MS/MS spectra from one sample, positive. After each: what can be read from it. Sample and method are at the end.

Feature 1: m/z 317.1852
{"ms2": [[98.064,62],[105.033,54,"C7H5O+"],[115.057,58],[131.050,61],[135.044,370,"C8H7O2+"],[143.052,103],[149.060,132,"C9H9O2+"],[159.045,58],[171.040,91],[173.061,95],[201.055,1000,"C12H9O3+"],[202.057,125],[272.128,628,"C16H18NO3+ (loss of C2H7N)"],[273.131,111]]}
Annotation: C18H25N2O3+; most likely C18H24N2O3 as [M+H]+. No structure assigned. Estimated probability 0.99. It comes off at 338 s.

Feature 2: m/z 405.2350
{"ms2": [[72.084,54],[86.097,156,"C5H12N+"],[114.093,95],[159.112,1000,"C7H15N2O2+"],[160.116,78],[187.110,182,"C11H13N3+•"],[219.133,110,"C9H19N2O4+"]]}
Annotation: C17H33N4O7+; most likely C17H32N4O7 as [M+H]+. No structure assigned. Estimated probability 0.96. It comes off at 86 s.
Candidates for C17H32N4O7 [M+H]+, with the chance of each: CC(C)CC(NC(=O)C(NC(=O)C(N)CO)C(C)C)C(=O)NC(CO)C(=O)O 0.44 | CCC(C)C(NC(=O)C(NC(=O)C(N)CO)C(C)C)C(=O)NC(CO)C(=O)O (in silico) 0.04 | none of these 0.52

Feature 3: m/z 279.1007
{"ms2": [[84.045,726,"C4H6NO+"],[87.027,50],[102.055,105,"C4H8NO2+"],[104.053,478,"C4H10NS+"],[120.077,63],[122.061,70],[130.049,142,"C5H8NO3+"],[133.032,1000,"C5H9O2S+"],[134.035,67],[136.062,58],[150.059,325,"C5H12NO2S+"],[168.066,322,"C8H10NO3+"],[170.063,82,"C8H12NOS+"],[216.068,102,"C9H14NO3S+ (loss of CH5NO2)"]]}
Annotation: [M+H]+ of C10H18N2O5S. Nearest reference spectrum gamma-Glutamylmethionine, CSCCC(N=C(O)CCC(N)C(=O)O)C(=O)O; the fit is partial, so an isomer is as likely. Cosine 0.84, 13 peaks. It comes off at 29 s.

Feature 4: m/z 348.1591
{"ms2": [[101.071,138,"C4H9N2O+"],[104.051,136],[112.075,123,"C6H10NO+"],[113.072,72],[116.071,546,"C5H10NO2+"],[129.102,78,"C6H13N2O+"],[136.076,293,"C8H10NO+"],[139.086,82,"C7H11N2O+"],[147.111,65],[157.097,1000,"C7H13N2O2+"],[158.099,90],[173.128,99,"C8H17N2O2+"],[205.101,500],[262.141,74]]}
Annotation: C14H26N3O5S+; most likely C14H25N3O5S as [M+H]+. No structure assigned. Estimated probability 0.98. It comes off at 60 s.
Candidates for C14H25N3O5S [M+H]+, with the chance of each: Thr-Met-Pro, CSCCC(NC(=O)C(N)C(C)O)C(=O)N1CCCC1C(=O)O 0.49 | none of these 0.51

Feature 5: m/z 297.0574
{"ms2": [[78.967,445,"CH3S2+"],[84.044,761,"C4H6NO+"],[102.056,69,"C4H8NO2+"],[120.012,458,"C3H6NO2S+"],[122.010,86,"C3H8NS2+"],[129.065,67,"C5H9N2O2+"],[130.049,406,"C5H8NO3+"],[150.989,1000,"C4H7O2S2+"],[152.986,104],[168.014,337,"C4H10NO2S2+"],[176.037,72,"C6H10NO3S+"],[232.026,89,"C8H10NO5S+ (loss of CH7NS)"],[234.023,99],[249.051,75]]}
Annotation: C9H17N2O5S2+; most likely C9H16N2O5S2 as [M+H]+. No structure assigned. Class: Carboxylic acids and derivatives. Estimated probability 1.00. It comes off at 40 s.
Candidates for C9H16N2O5S2 [M+H]+, with the chance of each: CSSCC(NC(=O)CCC(N)C(=O)O)C(=O)O (in silico) 0.22 | none of these 0.78

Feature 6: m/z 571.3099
{"ms2": [[70.066,62,"C4H8N+"],[133.062,31],[197.133,64,"C15H17+"],[213.087,182,"C9H13N2O4+"],[215.081,27],[215.140,562],[216.145,50],[230.112,1000],[231.118,123],[243.134,208],[244.135,38],[329.183,51],[342.199,26],[527.287,32]]}
Annotation: C25H43N6O9+; most likely C25H42N6O9 as [M+H]+. No structure assigned. Class: Polypeptides. Estimated probability 0.99. It comes off at 179 s.
Candidates for C25H42N6O9 [M+H]+, with the chance of each: CCC(C)C(NC(=O)C(N)CCC(=O)O)C(=O)NC(C(=O)N1CCCC1C(=O)NC(CC(N)=O)C(=O)O)C(C)C 0.49 | none of these 0.51

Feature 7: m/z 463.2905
{"ms2": [[86.096,230,"C5H12N+"],[110.071,92,"C5H8N3+"],[120.081,1000,"C8H10N+"],[121.084,110],[130.049,46,"C5H8NO3+"],[191.117,886,"C11H15N2O+"],[192.122,132],[219.112,360,"C12H15N2O2+"],[220.112,57,"C16H14N+"],[231.123,54],[233.166,113],[245.186,250,"C12H25N2O3+"],[251.153,63,"C17H19N2+"],[435.274,47]]}
Annotation: C24H39N4O5+; most likely C24H38N4O5 as [M+H]+. No structure assigned. Estimated probability 0.98. It comes off at 265 s.
Candidates for C24H38N4O5 [M+H]+, with the chance of each: CC(C)CC(NC(=O)C(CC(C)C)NC(=O)C(Cc1ccccc1)NC(=O)C(C)N)C(=O)O (in silico) 0.09 | CCC(C)C(NC(=O)C(CC(C)C)NC(=O)C(Cc1ccccc1)NC(=O)C(C)N)C(=O)O (in silico) 0.03 | none of these 0.88

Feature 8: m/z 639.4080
{"ms2": [[124.082,11],[133.085,23,"C6H13O3+ (*CCOCCOCCO)"],[289.161,10,"C12H26NaO6+"],[337.104,10],[339.213,29,"C17H32NaO5+"],[639.406,1000,"C33H60NaO10+ (precursor)"]]}
Annotation: Best structure, with high confidence: Nonoxynol-9, CCCCCCCCCc1ccc(OCCOCCOCCOCCOCCOCCOCCOCCOCCO)cc1 (C33H60O10, [M+Na]+). Estimated probability 0.93. It comes off at 458 s.
Candidates for C33H60O10 [M+Na]+, with the chance of each: Nonoxynol-9, CCCCCCCCCc1ccc(OCCOCCOCCOCCOCCOCCOCCOCCOCCO)cc1 0.93 | none of these 0.07

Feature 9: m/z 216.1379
{"ms2": [[77.039,11],[86.097,12],[103.054,438,"C8H7+"],[104.059,35],[105.044,21],[112.075,31],[131.049,1000,"C9H7O+ (loss of C5H11N)"],[132.053,67],[216.138,250,"C14H18NO+ (precursor)"]]}
Annotation: The ion is C14H18NO+. Estimated probability 1.00. It comes off at 335 s.

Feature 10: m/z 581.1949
{"ms2": [[84.045,25],[116.053,13],[130.050,93,"C5H8NO3+"],[145.031,1000,"C6H9O2S+"],[146.035,77],[147.029,39],[162.058,426,"C6H12NO2S+"],[163.061,31],[164.056,17],[228.070,79],[274.075,77,"C11H16NO5S+"],[291.100,938],[292.104,142],[293.099,41]]}
Annotation: The ion is C22H37N4O10S2+. Estimated probability 0.95. It comes off at 48 s.

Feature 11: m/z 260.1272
{"ms2": [[89.040,31],[112.076,28,"C6H10NO+ (*C(=O)N1CCCCC1)"],[117.032,100,"C8H5O+"],[135.044,39,"C8H7O2+"],[145.028,406,"C9H5O2+"],[146.033,21],[147.043,95],[163.039,182,"C9H7O3+ caffeoyl acylium"],[175.038,1000,"C10H7O3+ (*C(=O)C=Cc1ccc2c(c1)OCO2)"],[176.041,71],[177.043,14],[260.128,203,"C15H18NO3+ (precursor)"]]}
Annotation: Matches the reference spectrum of Ilepcimide. Formula C15H17NO3, ion [M+H]+, structure c12cc(C=CC(=O)N3CCCCC3)ccc1OCO2. Regioisomers cannot be ruled out by MS2. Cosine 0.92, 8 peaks. It comes off at 331 s.

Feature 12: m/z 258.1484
{"ms2": [[107.050,115,"C7H7O+"],[112.075,32],[115.053,61,"C9H7+"],[117.070,182,"C9H9+"],[131.049,98,"C9H7O+"],[145.064,310,"C10H9O+"],[146.067,25],[151.099,73],[152.107,61,"C9H14NO+"],[155.060,279],[156.062,25],[173.059,1000,"C11H9O2+ (loss of C5H11N)"],[174.064,100],[258.148,92,"C16H20NO2+ (precursor)"]]}
Annotation: The ion is C16H20NO2+. Estimated probability 1.00. It comes off at 314 s.

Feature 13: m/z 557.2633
{"ms2": [[98.061,30],[112.077,35],[135.043,133,"C8H7O2+"],[171.041,28],[173.062,28],[201.054,923,"C12H9O3+"],[202.056,122],[272.080,30],[272.128,1000,"C16H18NO3+"],[273.131,201],[286.144,755,"C17H20NO3+"],[287.147,167],[288.150,23],[430.166,23]]}
Annotation: The ion is C33H37N2O6+. Class: Benzodioxoles. Estimated probability 0.93. It comes off at 384 s.

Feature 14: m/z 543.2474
{"ms2": [[135.044,38],[201.054,210,"C12H9O3+"],[202.058,30],[272.127,1000,"C16H18NO3+"],[273.131,194],[274.133,19]]}
Annotation: The ion is C32H35N2O6+. Class: Benzodioxoles. Estimated probability 1.00. It comes off at 335 s.

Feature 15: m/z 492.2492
{"ms2": [[72.082,95],[104.053,116,"C4H10NS+"],[129.102,368,"C6H13N2O+"],[155.118,665,"C8H15N2O+"],[157.097,252,"C7H13N2O2+"],[158.100,83],[189.069,242],[203.121,1000,"C9H19N2OS+"],[204.124,133],[205.119,111],[231.116,519],[288.138,810,"C12H22N3O3S+"],[289.139,126],[359.212,146,"C16H31N4O3S+"]]}
Annotation: C20H38N5O7S+; most likely C20H37N5O7S as [M+H]+. No structure assigned. Estimated probability 0.99. It comes off at 171 s.
Candidates for C20H37N5O7S [M+H]+, with the chance of each: CSCCC(NC(=O)C(N)C(C)C)C(=O)NCC(=O)NC(C(=O)NC(CO)C(=O)O)C(C)C (in silico) 0.15 | none of these 0.85

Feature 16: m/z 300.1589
{"ms2": [[103.054,263,"C8H7+"],[104.057,24],[124.075,145,"C7H10NO+"],[131.049,1000,"C9H7O+"],[132.052,90],[135.044,37],[139.098,25],[141.070,64,"C11H9+"],[161.059,212,"C10H9O2+"],[169.065,90,"C12H9O+"],[197.060,24],[215.033,22],[227.070,45,"C14H11O3+ (loss of C4H11N)"],[300.158,69,"C18H22NO3+ (precursor)"]]}
Annotation: The ion is C18H22NO3+. Class: Benzodioxoles. Estimated probability 1.00. It comes off at 365 s.

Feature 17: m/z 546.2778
{"ms2": [[86.097,351,"C5H12N+"],[141.067,122],[148.060,233,"C5H10NO4+"],[159.075,240,"C6H11N2O3+"],[185.165,292,"C10H21N2O+"],[187.071,1000,"C7H11N2O4+"],[213.161,167],[247.129,477,"C10H19N2O5+"],[272.159,95,"C12H22N3O4+"],[300.156,863],[301.161,133],[371.234,102,"C22H31N2O3+"],[373.175,92,"C20H25N2O5+"],[399.221,156]]}
Annotation: C23H40N5O10+; most likely C23H39N5O10 as [M+H]+. No structure assigned. Estimated probability 1.00. It comes off at 139 s.

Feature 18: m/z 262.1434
{"ms2": [[86.097,25],[89.039,29],[112.076,38],[117.034,232,"C8H5O+"],[118.039,20],[134.035,51],[145.028,958,"C9H5O2+"],[146.033,66],[149.010,15],[149.060,198,"C9H9O2+"],[163.039,38],[177.054,1000,"C10H9O3+ (loss of C5H11N)"],[178.057,66],[262.142,144,"C15H20NO3+ (precursor)"]]}
Annotation: The ion is C15H20NO3+. Estimated probability 1.00. It comes off at 290 s.

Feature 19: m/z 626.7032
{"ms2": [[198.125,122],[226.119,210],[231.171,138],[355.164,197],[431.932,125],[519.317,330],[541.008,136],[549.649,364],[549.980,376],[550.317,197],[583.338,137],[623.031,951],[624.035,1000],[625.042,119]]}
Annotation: No confident match or formula. It comes off at 202 s.

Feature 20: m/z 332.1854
{"ms2": [[86.096,187,"C5H12N+"],[103.055,171],[112.075,515,"C6H10NO+"],[129.069,144,"C10H9+"],[131.049,897,"C9H7O+"],[132.053,96],[135.043,141,"C8H7O2+"],[149.060,97,"C9H9O2+"],[157.064,411,"C11H9O+"],[161.061,470],[187.075,1000,"C12H11O2+"],[229.085,69,"C14H13O3+"],[314.178,79],[332.185,531,"C19H26NO4+ (precursor)"]]}
Annotation: The ion is C19H26NO4+. Estimated probability 0.99. It comes off at 350 s.

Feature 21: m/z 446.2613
{"ms2": [[72.082,233,"C4H10N+"],[117.102,473,"C5H13N2O+"],[120.066,197,"C4H10NO3+"],[182.129,131,"C9H16N3O+"],[183.113,271,"C9H15N2O2+"],[194.081,209,"C10H12NO3+"],[200.139,374,"C9H18N3O2+"],[201.142,72],[211.108,357,"C10H15N2O3+"],[212.108,69],[219.132,108],[228.134,1000,"C10H18N3O3+"],[229.137,147],[329.182,130,"C14H25N4O5+"]]}
Annotation: C19H36N5O7+; most likely C19H35N5O7 as [M+H]+. No structure assigned. Estimated probability 0.97. It comes off at 51 s.
Candidates for C19H35N5O7 [M+H]+, with the chance of each: CC(C)C(N)C(=O)NC(CCC(N)=O)C(=O)NC(C(=O)NC(C(=O)O)C(C)O)C(C)C (in silico) 0.19 | none of these 0.81

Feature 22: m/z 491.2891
{"ms2": [[86.097,112,"C5H12N+"],[116.071,406,"C5H10NO2+"],[129.103,52],[136.076,1000,"C8H10NO+"],[137.079,92],[185.166,695],[186.170,89],[213.161,364],[214.164,62],[226.083,45],[235.147,43,"C18H19+"],[244.093,61,"C9H14N3O5+"],[279.135,403,"C14H19N2O4+"],[280.138,86]]}
Annotation: C25H39N4O6+; most likely C25H38N4O6 as [M+H]+. No structure assigned. Class: Polypeptides. Estimated probability 0.99. It comes off at 218 s.
Candidates for C25H38N4O6 [M+H]+, with the chance of each: CC(C)CC(N)C(=O)NC(C(=O)NC(Cc1ccc(O)cc1)C(=O)N1CCCC1C(=O)O)C(C)C (in silico) 0.08 | CCC(C)C(N)C(=O)NC(C(=O)NC(Cc1ccc(O)cc1)C(=O)N1CCCC1C(=O)O)C(C)C (in silico) 0.03 | none of these 0.89

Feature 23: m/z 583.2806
{"ms2": [[98.060,82,"C5H8NO+"],[135.041,49],[150.090,48],[169.060,58,"C7H9N2O3+"],[199.076,52,"C13H11O2+"],[201.055,143,"C12H9O3+"],[227.070,430,"C14H11O3+"],[228.075,104],[286.145,597,"C20H18N2+•"],[287.144,110],[298.142,1000,"C18H20NO3+"],[299.147,246],[300.155,65],[301.164,42,"C15H25O6+"]]}
Annotation: C35H39N2O6+; most likely C35H38N2O6 as [M+H]+. No structure assigned. Estimated probability 0.94. It comes off at 367 s.
Candidates for C35H38N2O6 [M+H]+, with the chance of each: O=C(C=CC1C(c2ccc3c(c2)OCO3)C(C=CC=CC(=O)N2CCCC2)C1c1ccc2c(c1)OCO2)N1CCCCC1 (in silico) 0.19 | none of these 0.81

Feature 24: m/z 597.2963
{"ms2": [[112.076,114,"C6H10NO+"],[135.044,81,"C8H7O2+"],[164.108,31],[169.064,95,"C12H9O+"],[197.059,52,"C13H9O2+"],[199.074,73],[201.054,521,"C12H9O3+"],[202.057,68],[227.070,465,"C14H11O3+"],[228.074,72],[286.143,1000,"C17H20NO3+"],[287.147,186],[312.159,338,"C19H22NO3+"],[313.162,76]]}
Annotation: The ion is C36H41N2O6+. Estimated probability 0.98. It comes off at 424 s.

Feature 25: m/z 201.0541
{"ms2": [[89.039,23],[103.055,24],[115.054,1000,"C9H7+ (loss of C3H2O3)"],[116.058,52],[117.068,15],[135.043,23],[143.048,317,"C10H7O+ (loss of C2H2O2)"],[144.053,14],[159.043,34],[171.043,120,"C11H7O2+ (loss of CH2O)"],[172.049,12],[173.059,20],[201.054,162,"C12H9O3+ (precursor)"]]}
Annotation: The ion is C12H9O3+. Estimated probability 1.00. It comes off at 363 s.

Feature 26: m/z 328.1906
{"ms2": [[98.061,50],[124.076,86,"C7H10NO+"],[131.049,162,"C9H7O+"],[135.044,1000,"C8H7O2+"],[136.046,72],[145.064,36,"C10H9O+"],[157.066,53],[159.044,34],[161.059,94,"C10H9O2+"],[171.118,34],[199.111,75],[206.154,35],[229.122,127],[328.191,296,"C20H26NO3+ (precursor)"]]}
Annotation: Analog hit: piperettine | O=C(CCCCC=Cc1ccc2c(c1)OCO2)N1CCCCC1 | [M+H]+ | delta +12.0000 | +C. That gives C20H25NO3 ([M+H]+). The link is tentative. It comes off at 406 s.

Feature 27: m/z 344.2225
{"ms2": [[86.096,129,"C5H12N+"],[112.076,104,"C6H10NO+"],[131.049,102,"C9H7O+"],[137.059,1000,"C8H9O2+"],[138.063,155],[138.087,130],[161.055,47],[163.076,131],[166.122,115,"C10H16NO+"],[208.169,109,"C13H22NO+"],[220.170,131,"C14H22NO+"],[231.139,151,"C15H19O2+"],[344.219,272,"C21H30NO3+ (precursor)"]]}
Annotation: C21H30NO3+; most likely C21H29NO3 as [M+H]+. No structure assigned. Class: Phenols. Estimated probability 0.86. It comes off at 385 s.
Candidates for C21H29NO3 [M+H]+, with the chance of each: COc1cc(C=CCCCCC=CC(=O)N2CCCCC2)ccc1O (in silico) 0.18 | none of these 0.82

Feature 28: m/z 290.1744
{"ms2": [[86.096,29],[112.078,39],[122.038,56],[137.059,1000,"C8H9O2+"],[138.065,117],[138.091,242,"C8H12NO+"],[140.110,21],[152.104,18],[153.115,34],[154.123,62,"C9H16NO+"],[163.074,25],[290.175,228,"C17H24NO3+ (precursor)"]]}
Annotation: The ion is C17H24NO3+. Estimated probability 0.99. It comes off at 311 s.

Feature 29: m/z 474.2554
{"ms2": [[86.097,93,"C5H12N+"],[102.054,41,"C4H8NO2+"],[133.060,274,"C4H9N2O3+"],[138.091,39],[156.100,42],[183.115,186],[184.098,40],[185.167,43],[201.124,1000,"C9H17N2O3+"],[202.129,51],[211.108,48,"C10H15N2O3+"],[229.119,428,"C13H15N3O+•"],[246.149,209,"C15H20NO2+"],[247.149,39]]}
Annotation: The ion is C20H36N5O8+. Estimated probability 1.00. It comes off at 61 s.

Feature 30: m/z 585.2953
{"ms2": [[98.060,107,"C5H8NO+"],[150.091,51,"C9H12NO+"],[161.060,64,"C10H9O2+"],[169.065,56,"C12H9O+"],[199.075,57,"C13H11O2+"],[201.054,198,"C12H9O3+"],[227.070,388,"C14H11O3+"],[228.072,67],[286.144,820,"C17H20NO3+"],[287.147,179],[298.143,1000,"C18H20NO3+"],[299.146,188],[300.159,245,"C18H22NO3+"],[301.160,47]]}
Annotation: The ion is C35H41N2O6+. Class: Benzodioxoles. Estimated probability 0.93. It comes off at 366 s.

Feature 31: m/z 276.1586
{"ms2": [[115.054,270,"C9H7+"],[117.069,34],[135.044,1000,"C8H7O2+"],[136.047,90],[143.049,241,"C10H7O+"],[145.064,69,"C10H9O+"],[150.055,50,"C8H8NO2+"],[159.043,48,"C10H7O2+"],[171.043,191],[172.044,39],[173.058,108],[201.054,778],[202.058,121],[274.143,81]]}
Annotation: The ion is C16H22NO3+. Estimated probability 1.00. It comes off at 351 s.

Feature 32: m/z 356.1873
{"ms2": [[110.074,77],[120.081,78,"C8H10N+"],[226.099,96,"C15H14O2+•"],[255.103,98,"C19H13N+•"],[257.119,179,"C19H15N+•"],[265.084,80],[279.098,63],[280.108,275,"C18H16O3+•"],[281.085,67],[284.100,78],[285.112,230,"C17H17O4+ (loss of C4H9N)"],[296.105,230,"C18H16O4+•"],[311.126,112,"C19H19O4+ (loss of C2H7N)"],[356.187,1000,"C21H26NO4+ (precursor)"]]}
Annotation: The ion is C21H26NO4+. Estimated probability 0.97. It comes off at 202 s.

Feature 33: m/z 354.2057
{"ms2": [[98.060,98,"C5H8NO+"],[103.055,101,"C8H7+"],[117.071,52],[129.070,58,"C10H9+"],[131.048,169,"C9H7O+"],[132.051,50],[135.044,1000,"C8H7O2+"],[136.048,113],[137.057,51],[143.086,58,"C11H11+"],[157.061,66],[161.059,107,"C10H9O2+"],[255.137,84,"C17H19O2+ (loss of C5H9NO)"],[354.206,309,"C22H28NO3+ (precursor)"]]}
Annotation: The ion is C22H28NO3+. Estimated probability 1.00. It comes off at 436 s.

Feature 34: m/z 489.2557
{"ms2": [[86.097,98],[102.058,54],[129.066,56,"C5H9N2O2+"],[130.045,54],[148.060,229,"C5H10NO4+"],[197.130,176],[215.139,1000,"C10H19N2O3+"],[216.141,203],[225.123,56,"C11H17N2O3+"],[243.134,473,"C11H19N2O4+"],[247.128,340,"C10H19N2O5+"]]}
Annotation: The ion is C21H37N4O9+. Estimated probability 0.96. It comes off at 97 s.

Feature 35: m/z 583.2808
{"ms2": [[98.061,173],[112.076,140,"C6H10NO+"],[135.043,186,"C8H7O2+"],[169.065,213,"C12H9O+"],[178.086,146,"C10H12NO2+"],[199.074,186],[201.053,453],[227.070,1000,"C14H11O3+"],[272.130,334,"C19H16N2+•"],[284.128,267,"C17H18NO3+"],[286.145,531,"C20H18N2+•"],[298.142,502,"C18H20NO3+"],[312.161,218,"C22H20N2+•"],[498.193,174]]}
Annotation: C35H39N2O6+; most likely C35H38N2O6 as [M+H]+. No structure assigned. Estimated probability 0.92. It comes off at 420 s.

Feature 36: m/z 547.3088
{"ms2": [[101.071,316,"C4H9N2O+"],[120.065,168,"C4H10NO3+"],[173.128,1000,"C8H17N2O2+"],[174.131,104],[182.129,145,"C9H16N3O+"],[183.112,245,"C9H15N2O2+"],[200.139,378,"C9H18N3O2+"],[201.123,446,"C9H17N2O3+"],[210.123,91,"C10H16N3O2+"],[228.134,267,"C10H18N3O3+"],[329.182,898],[330.184,173],[347.193,131,"C14H27N4O6+"],[428.251,84]]}
Annotation: C23H43N6O9+; most likely C23H42N6O9 as [M+H]+. No structure assigned. Estimated probability 0.94. It comes off at 76 s.
Candidates for C23H42N6O9 [M+H]+, with the chance of each: CC(C)C(NC(=O)C(CCC(N)=O)NC(=O)C(NC(=O)C(N)C(C)O)C(C)C)C(=O)NC(C(=O)O)C(C)O (in silico) 0.18 | none of these 0.82

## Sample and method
Source given for the study: food metagenome
Acquired on: maXis
Extract: ethanol-water
Method: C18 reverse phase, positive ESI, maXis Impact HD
Material: food
Dataset: GFOP - Food - Plate1-26;28
Accession: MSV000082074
